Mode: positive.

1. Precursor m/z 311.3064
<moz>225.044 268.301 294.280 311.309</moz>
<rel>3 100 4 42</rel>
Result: Ion C19H39N2O+, likely [M+H]+ of C19H38N2O; structure open. Estimated probability 0.85. Retention 12.0 min.
Structure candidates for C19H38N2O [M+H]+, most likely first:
[(Z)-octadec-9-enyl]urea, CCCCCCCCC=CCCCCCCCCNC(N)=O 0.52
not listed 0.48
Peak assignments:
m/z 311.309 C19H39N2O+ (precursor)
m/z 294.280 C19H36NO+
m/z 268.301 C18H38N+

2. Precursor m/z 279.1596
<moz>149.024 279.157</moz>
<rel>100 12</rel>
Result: Ion C16H23O4+, likely [M+H]+ of C16H22O4; structure open. Likely class: Benzene and substituted derivatives. Estimated probability 0.93. Retention 10.5 min.
Structure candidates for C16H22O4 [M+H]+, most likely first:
Dibutyl phthalate, CCCCOC(=O)c1ccccc1C(=O)OCCCC 0.25
Diisobutyl phthalate, CC(C)COC(=O)c1ccccc1C(=O)OCC(C)C 0.06
Octyl hydrogen phthalate, CCCCCCCCOC(=O)c1ccccc1C(=O)O 0.05
not listed 0.64
Peak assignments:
m/z 279.157 C16H23O4+ (precursor)
m/z 149.024 C8H5O3+

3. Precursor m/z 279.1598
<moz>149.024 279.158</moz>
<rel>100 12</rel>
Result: Ion C16H23O4+, likely [M+H]+ of C16H22O4; structure open. Likely class: Benzene and substituted derivatives. Estimated probability 0.97. Retention 12.0 min.
Structure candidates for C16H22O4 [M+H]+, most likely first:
Dibutyl phthalate, CCCCOC(=O)c1ccccc1C(=O)OCCCC 0.37
Diisobutyl phthalate, CC(C)COC(=O)c1ccccc1C(=O)OCC(C)C 0.07
Octyl hydrogen phthalate, CCCCCCCCOC(=O)c1ccccc1C(=O)O 0.05
not listed 0.51
Peak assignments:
m/z 279.158 C16H23O4+ (precursor)
m/z 149.024 C8H5O3+

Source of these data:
Source: Homo sapiens
MS platform: LTQ Velos ETD
Study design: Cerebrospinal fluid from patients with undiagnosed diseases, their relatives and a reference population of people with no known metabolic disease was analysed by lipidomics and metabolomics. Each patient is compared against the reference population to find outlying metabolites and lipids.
Material: cerebrospinal fluid
Clinical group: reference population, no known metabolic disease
Method: LC-MS/MS lipidomics, positive mode
Dataset: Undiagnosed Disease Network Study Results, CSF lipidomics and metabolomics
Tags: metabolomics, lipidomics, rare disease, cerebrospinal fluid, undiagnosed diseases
